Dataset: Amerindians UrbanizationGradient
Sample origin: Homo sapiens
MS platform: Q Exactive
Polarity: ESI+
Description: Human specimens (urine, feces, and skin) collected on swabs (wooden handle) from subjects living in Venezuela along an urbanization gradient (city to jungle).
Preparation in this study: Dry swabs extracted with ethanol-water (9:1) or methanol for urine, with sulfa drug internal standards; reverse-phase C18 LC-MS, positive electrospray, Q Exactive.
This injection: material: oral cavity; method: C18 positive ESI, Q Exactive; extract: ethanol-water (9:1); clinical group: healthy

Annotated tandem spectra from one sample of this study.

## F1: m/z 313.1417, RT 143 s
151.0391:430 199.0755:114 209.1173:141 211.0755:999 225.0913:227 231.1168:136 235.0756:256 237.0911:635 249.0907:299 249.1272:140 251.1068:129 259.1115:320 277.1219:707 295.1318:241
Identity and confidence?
Composition C19H21O4+; not identified further. May be an in-source fragment.
Peaks:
151.0391 C8H7O3+
199.0755 C13H11O2+
209.1173 C12H17O3+
211.0755 C14H11O2+
225.0913 C15H13O2+
231.1168 C18H15+
235.0756 C16H11O2+
237.0911 C16H13O2+
249.0907 C17H13O2+
249.1272 C18H17O+
251.1068 C17H15O2+
259.1115 C19H15O+
277.1219 C19H17O2+
295.1318 C19H19O3+

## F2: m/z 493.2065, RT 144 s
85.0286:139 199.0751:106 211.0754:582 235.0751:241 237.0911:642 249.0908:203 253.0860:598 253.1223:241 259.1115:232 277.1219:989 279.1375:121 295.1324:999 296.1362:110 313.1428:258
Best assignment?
Likely formula C25H32O10 ([M+H]+, ion C25H33O10+).
Peaks:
85.0286 C4H5O2+
199.0751 C13H11O2+
211.0754 C14H11O2+
235.0751 C16H11O2+
237.0911 C16H13O2+
249.0908 C17H13O2+
253.0860 C16H13O3+
253.1223 C17H17O2+
259.1115 C19H15O+
279.1375 C19H19O2+
295.1324 C19H19O3+
313.1428 C19H21O4+

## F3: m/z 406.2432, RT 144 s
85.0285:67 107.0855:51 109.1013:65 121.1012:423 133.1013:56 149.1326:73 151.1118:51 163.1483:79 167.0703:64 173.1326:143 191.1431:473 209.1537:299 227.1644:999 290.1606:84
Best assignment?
Likely formula C19H32O8 ([M+NH4]+, ion C19H36NO8+).
Peaks:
85.0285 C4H5O2+
107.0855 C8H11+
109.1013 C8H13+
149.1326 C11H17+
151.1118 C10H15O+
163.1483 C12H19+
167.0703 C9H11O3+
173.1326 C13H17+
191.1431 C13H19O+
209.1537 C13H21O2+
227.1644 C13H23O3+
290.1606 C13H24NO6+

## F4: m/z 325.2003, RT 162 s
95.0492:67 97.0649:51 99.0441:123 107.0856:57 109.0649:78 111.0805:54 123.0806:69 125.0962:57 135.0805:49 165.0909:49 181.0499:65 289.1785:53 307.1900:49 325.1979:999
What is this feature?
Unknown.

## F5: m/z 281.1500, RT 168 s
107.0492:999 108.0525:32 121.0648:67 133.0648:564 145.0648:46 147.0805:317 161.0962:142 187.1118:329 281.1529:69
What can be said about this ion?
No confident match or formula.

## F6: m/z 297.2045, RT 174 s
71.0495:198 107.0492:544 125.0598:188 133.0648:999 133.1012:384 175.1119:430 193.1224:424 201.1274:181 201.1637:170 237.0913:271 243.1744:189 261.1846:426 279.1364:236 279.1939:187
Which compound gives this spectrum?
Composition C17H29O4+; not identified further.
Peaks:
71.0495 C4H7O+
107.0492 C7H7O+
125.0598 C7H9O2+
133.0648 C9H9O+
193.1224 C12H17O2+
201.1274 C14H17O+
201.1637 C15H21+
243.1744 C17H23O+
261.1846 C17H25O2+
Structure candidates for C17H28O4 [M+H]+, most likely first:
8% Albocycline K3, CC1=CC=CC(C)(O)CCC(=O)OC(C)C(C)CCC1O
5% 5,6-Dihydrocineromycin B, CC1=CCCC(C)C(C)OC(=O)C=CC(C)(O)CCC1O
87% none of these

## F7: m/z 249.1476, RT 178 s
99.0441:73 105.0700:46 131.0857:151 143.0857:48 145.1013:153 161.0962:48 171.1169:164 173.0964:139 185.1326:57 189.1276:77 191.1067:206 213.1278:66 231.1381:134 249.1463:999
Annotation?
No confident match or formula.

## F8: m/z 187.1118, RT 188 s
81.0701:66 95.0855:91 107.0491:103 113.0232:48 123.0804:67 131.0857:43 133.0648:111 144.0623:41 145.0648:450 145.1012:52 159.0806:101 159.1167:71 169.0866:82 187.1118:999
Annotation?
Composition C13H15O+; not identified further.
Peaks:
81.0701 C6H9+
95.0855 C7H11+
107.0491 C7H7O+
131.0857 C10H11+
133.0648 C9H9O+
145.0648 C10H9O+
145.1012 C11H13+
159.0806 C11H11O+
159.1167 C12H15+
187.1118 precursor

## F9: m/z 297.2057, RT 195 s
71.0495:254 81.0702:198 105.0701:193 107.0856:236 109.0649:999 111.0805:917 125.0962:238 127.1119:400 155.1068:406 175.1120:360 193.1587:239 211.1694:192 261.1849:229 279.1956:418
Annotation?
Tentative composition C17H29O4+.
Peaks:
71.0495 C4H7O+
81.0702 C6H9+
105.0701 C8H9+
107.0856 C8H11+
109.0649 C7H9O+
111.0805 C7H11O+
127.1119 C8H15O+
155.1068 C9H15O2+
193.1587 C13H21O+
211.1694 C13H23O2+
261.1849 C17H25O2+
279.1956 C17H27O3+

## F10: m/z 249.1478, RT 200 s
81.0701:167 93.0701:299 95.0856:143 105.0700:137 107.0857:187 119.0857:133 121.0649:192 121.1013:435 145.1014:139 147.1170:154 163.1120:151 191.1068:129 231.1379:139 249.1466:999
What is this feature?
Neutral formula C15H24O5 ([M+H-2H2O]+); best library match Dihydroartemisinin, SMILES CC1CCC2C(C)C(O)OC3OC4(C)CCC1C32OO4. (Prenol lipids).
Peaks:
81.0701 C6H9+
93.0701 C7H9+
95.0856 C7H11+
105.0700 C8H9+
107.0857 C8H11+
119.0857 C9H11+
121.0649 C8H9O+
145.1014 C11H13+
163.1120 C11H15O+
191.1068 C12H15O2+
231.1379 C15H19O2+
249.1466 precursor

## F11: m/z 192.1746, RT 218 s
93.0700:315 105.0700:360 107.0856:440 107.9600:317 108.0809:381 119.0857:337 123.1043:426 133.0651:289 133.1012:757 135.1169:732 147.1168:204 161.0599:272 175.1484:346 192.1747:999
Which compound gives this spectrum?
Composition C13H22N+; not identified further.
Peaks:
93.0700 C7H9+
105.0700 C8H9+
107.0856 C8H11+
108.0809 C7H10N+
119.0857 C9H11+
175.1484 C13H19+
192.1747 precursor

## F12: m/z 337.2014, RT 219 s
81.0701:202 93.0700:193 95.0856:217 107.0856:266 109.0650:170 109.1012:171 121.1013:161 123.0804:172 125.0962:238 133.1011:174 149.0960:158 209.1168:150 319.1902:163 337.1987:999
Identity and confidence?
No annotation.

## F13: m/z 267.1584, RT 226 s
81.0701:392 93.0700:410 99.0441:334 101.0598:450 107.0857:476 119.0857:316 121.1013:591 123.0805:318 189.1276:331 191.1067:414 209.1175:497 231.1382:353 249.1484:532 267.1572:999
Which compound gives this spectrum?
Unassigned.

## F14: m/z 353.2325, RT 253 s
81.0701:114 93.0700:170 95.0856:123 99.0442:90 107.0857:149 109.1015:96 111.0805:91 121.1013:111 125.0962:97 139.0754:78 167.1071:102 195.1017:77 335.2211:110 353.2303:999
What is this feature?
Level 3: related to the [M+H]+ ion of Sterebin A, CC(=O)C=CC1C(C)(O)C(O)C(O)C2C(C)(C)CCCC21C, with +C2H2O (+42.0106 Da). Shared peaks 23, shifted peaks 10. Likely C20H32O5, observed as [M+H]+. The scaffold is a hypothesis.
Peaks:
81.0701 C6H9+
93.0700 C7H9+
95.0856 C7H11+
99.0442 C5H7O2+
107.0857 C8H11+
109.1015 C8H13+
111.0805 C7H11O+
139.0754 C8H11O2+
167.1071 C10H15O2+
353.2303 precursor

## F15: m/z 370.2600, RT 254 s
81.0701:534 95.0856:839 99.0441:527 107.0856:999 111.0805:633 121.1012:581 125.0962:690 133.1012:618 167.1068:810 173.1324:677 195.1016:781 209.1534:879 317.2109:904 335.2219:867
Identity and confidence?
Likely formula C20H32O5 ([M+NH4]+, ion C20H36NO5+).
Peaks:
81.0701 C6H9+
95.0856 C7H11+
99.0441 C5H7O2+
107.0856 C8H11+
111.0805 C7H11O+
167.1068 C10H15O2+
173.1324 C13H17+
195.1016 C11H15O3+
209.1534 C13H21O2+
317.2109 C20H29O3+
335.2219 C20H31O4+

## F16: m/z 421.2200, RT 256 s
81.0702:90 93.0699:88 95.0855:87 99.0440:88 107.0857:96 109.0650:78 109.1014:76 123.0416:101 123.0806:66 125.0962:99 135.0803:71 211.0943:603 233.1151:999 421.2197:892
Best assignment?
Likely formula C21H34O7 ([M+Na]+, ion C21H34NaO7+).
Peaks:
81.0702 C6H9+
93.0699 C7H9+
95.0855 C7H11+
99.0440 C5H7O2+
107.0857 C8H11+
109.0650 C7H9O+
109.1014 C8H13+
123.0416 C5H8NaO2+
135.0803 C9H11O+
211.0943 C9H16NaO4+
233.1151 C12H18NaO3+
421.2197 precursor

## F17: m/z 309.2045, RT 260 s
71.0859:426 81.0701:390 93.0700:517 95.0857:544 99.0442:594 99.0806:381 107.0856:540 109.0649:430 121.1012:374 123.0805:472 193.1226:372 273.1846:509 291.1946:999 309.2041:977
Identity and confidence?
Not annotated.

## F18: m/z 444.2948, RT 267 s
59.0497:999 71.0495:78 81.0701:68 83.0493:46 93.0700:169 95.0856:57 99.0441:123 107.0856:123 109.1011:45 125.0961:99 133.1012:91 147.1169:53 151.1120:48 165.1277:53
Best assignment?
Likely formula C23H38O7 ([M+NH4]+, ion C23H42NO7+).
Peaks:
59.0497 C3H7O+
71.0495 C4H7O+
81.0701 C6H9+
83.0493 C5H7O+
93.0700 C7H9+
95.0856 C7H11+
99.0441 C5H7O2+
107.0856 C8H11+
109.1011 C8H13+
151.1120 C10H15O+
165.1277 C11H17O+

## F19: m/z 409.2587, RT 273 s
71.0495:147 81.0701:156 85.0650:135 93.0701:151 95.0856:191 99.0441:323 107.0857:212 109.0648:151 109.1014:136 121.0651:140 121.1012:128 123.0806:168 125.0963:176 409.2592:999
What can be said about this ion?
Ion C23H37O6+; neutral C23H36O6, RDBE 6; structure open.
Peaks:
71.0495 C4H7O+
81.0701 C6H9+
85.0650 C5H9O+
93.0701 C7H9+
95.0856 C7H11+
99.0441 C5H7O2+
107.0857 C8H11+
109.0648 C7H9O+
109.1014 C8H13+
121.0651 C8H9O+
409.2592 precursor

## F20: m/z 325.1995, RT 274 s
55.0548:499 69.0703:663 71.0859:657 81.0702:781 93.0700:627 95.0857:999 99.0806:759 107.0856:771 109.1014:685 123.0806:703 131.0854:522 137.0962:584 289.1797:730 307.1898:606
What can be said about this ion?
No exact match. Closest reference: FA 18:3;O2 ([M+H-H2O]+ 293.2111), shifted by +31.9898 (+O2). (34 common, 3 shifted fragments) That gives C18H29O5+. The scaffold is a hypothesis.
Peaks:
55.0548 C4H7+
69.0703 C5H9+
71.0859 C5H11+
81.0702 C6H9+
93.0700 C7H9+
95.0857 C7H11+
99.0806 C6H11O+
107.0856 C8H11+
109.1014 C8H13+
131.0854 C10H11+
137.0962 C9H13O+
307.1898 C18H27O4+
